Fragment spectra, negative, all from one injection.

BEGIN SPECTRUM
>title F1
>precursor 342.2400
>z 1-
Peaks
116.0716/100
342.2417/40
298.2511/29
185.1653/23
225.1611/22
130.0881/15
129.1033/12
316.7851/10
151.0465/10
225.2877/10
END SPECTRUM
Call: Composition C17H32N3O4-; not identified further. It comes off at 1.9 min. Collision energy 77.
Peak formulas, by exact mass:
  116.0716 = C5H10NO2-
  129.1033 = C6H13N2O-
  130.0881 = C6H12NO2-
  185.1653 = C10H21N2O-
  225.1611 = C12H21N2O2-
  298.2511 = C16H32N3O2- (loss of CO2)
  342.2417 = C17H32N3O4- (precursor)

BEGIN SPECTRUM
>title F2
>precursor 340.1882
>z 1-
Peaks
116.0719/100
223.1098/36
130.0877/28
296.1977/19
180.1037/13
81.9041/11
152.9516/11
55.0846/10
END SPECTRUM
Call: Composition C16H26N3O5-; not identified further. It comes off at 2.0 min. Collision energy 77.
Peak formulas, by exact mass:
  116.0719 = C5H10NO2-
  130.0877 = C6H12NO2-
  180.1037 = C10H14NO2-
  223.1098 = C11H15N2O3-
  296.1977 = C15H26N3O3- (loss of CO2)

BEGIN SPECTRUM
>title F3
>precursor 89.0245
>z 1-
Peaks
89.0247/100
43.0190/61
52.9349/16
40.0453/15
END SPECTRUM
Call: Composition C3H5O3-; not identified further. It comes off at 2.1 min. Collision energy 77.
Peak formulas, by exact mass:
  43.0190 = C2H3O- (loss of CH2O2)
  89.0247 = C3H5O3- (precursor)

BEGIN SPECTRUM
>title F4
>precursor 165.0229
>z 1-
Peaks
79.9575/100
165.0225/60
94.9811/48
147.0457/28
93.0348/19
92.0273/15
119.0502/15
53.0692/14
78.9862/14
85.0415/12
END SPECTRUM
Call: Composition C5H9O4S-; not identified further. It comes off at 2.2 min. Collision energy 77.
Peak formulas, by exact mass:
  78.9862 = CH3O2S- (loss of C4H6O2)
  94.9811 = CH3O3S- (loss of C4H6O)
  165.0225 = C5H9O4S- (precursor)

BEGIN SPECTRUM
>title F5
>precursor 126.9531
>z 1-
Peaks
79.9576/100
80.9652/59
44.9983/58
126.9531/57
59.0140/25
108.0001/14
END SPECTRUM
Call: CH3O3S2-; most likely CH4O3S2 as [M-H]-. No structure assigned. It comes off at 2.3 min. Collision energy 77.
Possible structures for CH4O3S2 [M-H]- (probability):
  sulfanylmethanesulfonic acid, O=S(=O)(O)CS 38%
  sulfosulfanylmethane, CSS(=O)(=O)O 37%
  not listed 25%
Peak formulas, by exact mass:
  44.9983 = CHO2- (loss of H2OS2)
  80.9652 = HO3S- (loss of CH2S)
  126.9531 = CH3O3S2- (precursor)

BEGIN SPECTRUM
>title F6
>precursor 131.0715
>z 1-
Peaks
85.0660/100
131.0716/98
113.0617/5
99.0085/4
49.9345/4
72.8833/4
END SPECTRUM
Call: Composition C6H11O3-; not identified further. It comes off at 2.4 min. Collision energy 77.
Peak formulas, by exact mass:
  85.0660 = C5H9O- (loss of CH2O2)
  113.0617 = C6H9O2- (loss of H2O)
  131.0716 = C6H11O3- (precursor)

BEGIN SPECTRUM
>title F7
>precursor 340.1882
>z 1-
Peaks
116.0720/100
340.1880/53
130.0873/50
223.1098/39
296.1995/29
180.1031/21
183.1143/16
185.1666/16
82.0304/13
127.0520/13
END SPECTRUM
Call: Composition C16H26N3O5-; not identified further. It comes off at 2.7 min. Collision energy 77.
Peak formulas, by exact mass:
  82.0304 = C4H4NO-
  116.0720 = C5H10NO2-
  127.0520 = C5H7N2O2-
  130.0873 = C6H12NO2-
  180.1031 = C10H14NO2-
  183.1143 = C9H15N2O2-
  185.1666 = C10H21N2O-
  223.1098 = C11H15N2O3-
  296.1995 = C15H26N3O3- (loss of CO2)
  340.1880 = C16H26N3O5- (precursor)

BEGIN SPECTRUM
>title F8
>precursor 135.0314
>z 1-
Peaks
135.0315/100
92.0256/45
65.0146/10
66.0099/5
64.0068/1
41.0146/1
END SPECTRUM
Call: Composition C5H3N4O-; not identified further. Class: Imidazopyrimidines. It comes off at 2.8 min. Collision energy 77.
Peak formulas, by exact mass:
  65.0146 = C3HN2- (loss of C2H2N2O)
  92.0256 = C4H2N3- (loss of HNCO)
  135.0315 = C5H3N4O- (precursor)

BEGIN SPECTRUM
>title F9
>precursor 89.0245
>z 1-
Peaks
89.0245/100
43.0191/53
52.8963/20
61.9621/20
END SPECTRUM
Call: Composition C3H5O3-; not identified further. It comes off at 2.8 min. Collision energy 77.
Peak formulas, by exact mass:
  43.0191 = C2H3O- (loss of CH2O2)
  89.0245 = C3H5O3- (precursor)

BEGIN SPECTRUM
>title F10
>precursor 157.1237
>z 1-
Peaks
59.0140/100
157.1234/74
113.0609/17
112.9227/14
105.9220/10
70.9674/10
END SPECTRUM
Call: C9H17O2-; most likely C9H18O2 as [M-H]-. No structure assigned. It comes off at 3.0 min. Collision energy 77.
Peak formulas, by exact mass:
  59.0140 = C2H3O2- (loss of C7H14)
  113.0609 = C6H9O2- (loss of C3H8)
  157.1234 = C9H17O2- (precursor)

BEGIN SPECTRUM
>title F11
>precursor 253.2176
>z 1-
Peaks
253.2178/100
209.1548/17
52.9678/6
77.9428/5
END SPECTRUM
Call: Composition C16H29O2-; not identified further. Possibly formed in the source. It comes off at 3.0 min. Collision energy 77.
Peak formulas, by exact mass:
  209.1548 = C13H21O2- (loss of C3H8)
  253.2178 = C16H29O2- (precursor)

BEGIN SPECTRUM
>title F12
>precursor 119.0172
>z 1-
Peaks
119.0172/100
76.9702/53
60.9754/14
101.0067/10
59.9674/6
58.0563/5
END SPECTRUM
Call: Tentative composition C4H7O2S-. Class: Sulfonyls. It comes off at 3.3 min. Collision energy 77.
Peak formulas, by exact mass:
  60.9754 = CHOS- (loss of C3H6O)
  76.9702 = CHO2S- (loss of C3H6)
  101.0067 = C4H5OS- (loss of H2O)
  119.0172 = C4H7O2S- (precursor)

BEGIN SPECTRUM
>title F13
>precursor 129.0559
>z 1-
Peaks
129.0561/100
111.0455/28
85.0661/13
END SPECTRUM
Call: C6H9O3-; most likely C6H10O3 as [M-H]-. No structure assigned. It comes off at 3.3 min. Collision energy 77.
Possible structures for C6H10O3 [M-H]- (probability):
  6-Oxohexanoic acid, O=CCCCCC(=O)O 8%
  4-keto-n-caproic acid, CCC(=O)CCC(=O)O 5%
  2-methyl-4-oxopentanoic acid, CC(=O)CC(C)C(=O)O 3%
  not listed 84%
Peak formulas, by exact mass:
  85.0661 = C5H9O- (loss of CO2)
  111.0455 = C6H7O2- (loss of H2O)
  129.0561 = C6H9O3- (precursor)

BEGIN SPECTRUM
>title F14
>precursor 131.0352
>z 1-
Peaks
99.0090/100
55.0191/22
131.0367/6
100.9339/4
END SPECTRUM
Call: Composition C5H7O4-; not identified further. It comes off at 3.4 min. Collision energy 77.
Peak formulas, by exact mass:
  55.0191 = C3H3O- (loss of C2H4O3)
  99.0090 = C4H3O3- (loss of CH4O)

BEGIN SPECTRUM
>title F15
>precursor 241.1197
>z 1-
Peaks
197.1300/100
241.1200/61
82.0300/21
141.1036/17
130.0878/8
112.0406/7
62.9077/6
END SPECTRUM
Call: C11H17N2O4-; most likely C11H18N2O4 as [M-H]-. No structure assigned. Class: Carboxylic acids and derivatives. It comes off at 3.8 min. Collision energy 77.
Possible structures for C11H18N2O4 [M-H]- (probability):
  Pyroglutamylleucine, CC(C)CC(NC(=O)C1CCC(=O)N1)C(=O)O 41%
  PyroglutamylIsoleucine, CCC(C)C(NC(=O)C1CCC(=O)N1)C(=O)O 28%
  2-[(5-oxopyrrolidine-2-carbonyl)amino]hexanoic acid, CCCCC(NC(=O)C1CCC(=O)N1)C(=O)O 5%
  not listed 26%
Peak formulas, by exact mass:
  82.0300 = C4H4NO-
  112.0406 = C5H6NO2-
  130.0878 = C6H12NO2-
  141.1036 = C7H13N2O-
  197.1300 = C10H17N2O2- (loss of CO2)
  241.1200 = C11H17N2O4- (precursor)

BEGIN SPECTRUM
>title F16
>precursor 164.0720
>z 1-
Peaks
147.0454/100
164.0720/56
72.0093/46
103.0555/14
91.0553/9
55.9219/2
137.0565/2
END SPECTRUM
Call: Best structure, with high confidence: Phenylalanine, NC(Cc1ccccc1)C(=O)O (C9H11NO2, [M-H]-). Class: Carboxylic acids and derivatives. It comes off at 4.9 min. Collision energy 77.
Possible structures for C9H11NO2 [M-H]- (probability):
  Phenylalanine, NC(Cc1ccccc1)C(=O)O 97%
  not listed 3%
Peak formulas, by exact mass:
  72.0093 = C2H2NO2- (loss of C7H8)
  91.0553 = C7H7- (loss of C2H3NO2)
  103.0555 = C8H7- (loss of CH3NO2)
  147.0454 = C9H7O2- (loss of NH3)
  164.0720 = C9H10NO2- (precursor)

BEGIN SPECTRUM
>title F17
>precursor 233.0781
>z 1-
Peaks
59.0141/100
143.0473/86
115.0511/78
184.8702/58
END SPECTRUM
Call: Composition C8H13N2O6-; not identified further. It comes off at 5.9 min. Collision energy 77.
Peak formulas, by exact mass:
  59.0141 = C2H3O2-
  115.0511 = C4H7N2O2-
  143.0473 = C5H7N2O3- (loss of C3H6O3)

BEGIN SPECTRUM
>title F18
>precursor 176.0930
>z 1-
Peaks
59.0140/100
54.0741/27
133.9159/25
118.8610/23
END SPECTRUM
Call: Composition C7H14NO4-; not identified further. It comes off at 6.1 min. Collision energy 77.
Peak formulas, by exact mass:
  59.0140 = C2H3O2-

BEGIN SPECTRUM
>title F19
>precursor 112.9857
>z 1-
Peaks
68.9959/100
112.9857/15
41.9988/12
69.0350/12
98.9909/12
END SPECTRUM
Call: C2F3O2-; most likely C2HF3O2 as [M-H]-. No structure assigned. Class: Carboxylic acids and derivatives. It comes off at 6.1 min. Collision energy 77.
Possible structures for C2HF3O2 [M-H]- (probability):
  Trifluoroacetic acid, O=C(O)C(F)(F)F 49%
  2,2-difluoro-2-hydroxyacetyl fluoride, O=C(F)C(O)(F)F 10%
  difluoromethyl carbonofluoridate, O=C(F)OC(F)F 5%
  not listed 36%
Peak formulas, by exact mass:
  68.9959 = CF3- (loss of CO2)
  112.9857 = C2F3O2- (precursor)

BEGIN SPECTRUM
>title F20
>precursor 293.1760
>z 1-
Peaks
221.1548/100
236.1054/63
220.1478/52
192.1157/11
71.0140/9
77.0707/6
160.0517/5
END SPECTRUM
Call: Not annotated. It comes off at 6.1 min. Collision energy 77.

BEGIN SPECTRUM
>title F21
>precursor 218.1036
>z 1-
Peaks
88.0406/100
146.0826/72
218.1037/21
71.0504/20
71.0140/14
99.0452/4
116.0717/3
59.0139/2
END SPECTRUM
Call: pantothenic acid, C9H17NO5, [M-H]-, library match (level 2). SMILES CC(C)(CO)C(O)C(=O)NCCC(=O)O. Belongs to Organooxygen compounds. It comes off at 6.3 min. Collision energy 77.
Peak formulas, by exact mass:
  59.0139 = C2H3O2- acetate or sugar cross-ring ion
  71.0140 = C3H3O2-
  71.0504 = C4H7O-
  88.0406 = C3H6NO2-
  99.0452 = C5H7O2-
  116.0717 = C5H10NO2-
  146.0826 = C6H12NO3- (loss of C3H4O2)
  218.1037 = C9H16NO5- (precursor)

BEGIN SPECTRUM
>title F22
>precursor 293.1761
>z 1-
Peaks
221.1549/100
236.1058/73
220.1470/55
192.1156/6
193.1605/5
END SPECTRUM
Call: Precursor ion composition C17H25O4-; no structure assigned. It comes off at 6.8 min. Collision energy 77.
Peak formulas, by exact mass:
  193.1605 = C13H21O-
  220.1470 = C14H20O2-•
  221.1549 = C14H21O2- (loss of C3H4O2)
  236.1058 = C13H16O4-•

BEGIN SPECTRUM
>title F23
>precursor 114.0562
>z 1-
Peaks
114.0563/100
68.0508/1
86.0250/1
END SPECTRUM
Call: Composition C5H8NO2-; not identified further. Class: Carboxylic acids and derivatives. It comes off at 7.2 min. Collision energy 77.
Peak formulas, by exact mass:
  68.0508 = C4H6N- (loss of CH2O2)
  86.0250 = C3H4NO2- (loss of C2H4)
  114.0563 = C5H8NO2- (precursor)

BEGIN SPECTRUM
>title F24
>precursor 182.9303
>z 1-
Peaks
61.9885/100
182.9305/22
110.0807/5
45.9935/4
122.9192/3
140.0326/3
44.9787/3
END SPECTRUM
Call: Not annotated. It comes off at 7.4 min. Collision energy 77.

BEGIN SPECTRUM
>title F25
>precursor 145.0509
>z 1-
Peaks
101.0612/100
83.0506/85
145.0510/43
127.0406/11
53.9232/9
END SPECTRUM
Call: Composition C6H9O4-; not identified further. Class: Fatty Acyls. It comes off at 7.9 min. Collision energy 77.
Peak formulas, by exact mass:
  83.0506 = C5H7O- (loss of CH2O3)
  101.0612 = C5H9O2- (loss of CO2)
  127.0406 = C6H7O3- (loss of H2O)
  145.0510 = C6H9O4- (precursor)

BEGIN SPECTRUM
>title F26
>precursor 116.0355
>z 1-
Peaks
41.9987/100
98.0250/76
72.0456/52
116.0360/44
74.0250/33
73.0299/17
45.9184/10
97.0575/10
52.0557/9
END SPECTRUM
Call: Composition C4H6NO3-; not identified further. It comes off at 7.9 min. Collision energy 77.
Peak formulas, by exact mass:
  41.9987 = CNO- (loss of C3H6O2)
  72.0456 = C3H6NO- (loss of CO2)
  73.0299 = C3H5O2- (loss of HNCO)
  74.0250 = C2H4NO2- (loss of C2H2O)
  98.0250 = C4H4NO2- (loss of H2O)
  116.0360 = C4H6NO3- (precursor)

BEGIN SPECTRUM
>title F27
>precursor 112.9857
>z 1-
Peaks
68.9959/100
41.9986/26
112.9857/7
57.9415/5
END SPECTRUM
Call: C2F3O2-; most likely C2HF3O2 as [M-H]-. No structure assigned. Class: Carboxylic acids and derivatives. It comes off at 7.9 min. Collision energy 77.
Possible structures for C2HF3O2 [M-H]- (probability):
  Trifluoroacetic acid, O=C(O)C(F)(F)F 49%
  2,2-difluoro-2-hydroxyacetyl fluoride, O=C(F)C(O)(F)F 11%
  difluoromethyl carbonofluoridate, O=C(F)OC(F)F 5%
  not listed 35%
Peak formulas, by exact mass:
  68.9959 = CF3- (loss of CO2)
  112.9857 = C2F3O2- (precursor)

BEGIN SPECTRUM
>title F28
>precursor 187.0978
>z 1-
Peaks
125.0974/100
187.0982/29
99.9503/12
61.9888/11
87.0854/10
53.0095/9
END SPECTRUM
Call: Composition C9H15O4-; not identified further. It comes off at 7.9 min. Collision energy 77.
Peak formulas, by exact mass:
  125.0974 = C8H13O- (loss of CH2O3)
  187.0982 = C9H15O4- (precursor)

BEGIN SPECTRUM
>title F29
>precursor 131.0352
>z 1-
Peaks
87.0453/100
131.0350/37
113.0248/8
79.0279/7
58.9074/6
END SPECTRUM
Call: C5H7O4-; most likely C5H8O4 as [M-H]-. No structure assigned. It comes off at 7.9 min. Collision energy 77.
Possible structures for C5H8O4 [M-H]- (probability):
  Glutaric acid, O=C(O)CCCC(=O)O 36%
  2-hydroxy-2-methyl-3-oxobutanoic acid, CC(=O)C(C)(O)C(=O)O 6%
  Methylsuccinic acid, CC(CC(=O)O)C(=O)O 6%
  not listed 52%
Peak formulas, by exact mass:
  87.0453 = C4H7O2- (loss of CO2)
  113.0248 = C5H5O3- (loss of H2O)
  131.0350 = C5H7O4- (precursor)

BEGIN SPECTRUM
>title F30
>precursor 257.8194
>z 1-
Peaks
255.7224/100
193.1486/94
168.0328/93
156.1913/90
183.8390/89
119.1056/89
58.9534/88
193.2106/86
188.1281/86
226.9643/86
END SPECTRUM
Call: Not annotated. It comes off at 8.0 min. Collision energy 77.

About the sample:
Organism or sample type: Escherichia coli
Mass spectrometer: Thermo Orbitrap Exploris 240
This injection: treatment: untreated growth control; strain: clinical isolate; time: 2 h; material: bacterial cell pellet
Data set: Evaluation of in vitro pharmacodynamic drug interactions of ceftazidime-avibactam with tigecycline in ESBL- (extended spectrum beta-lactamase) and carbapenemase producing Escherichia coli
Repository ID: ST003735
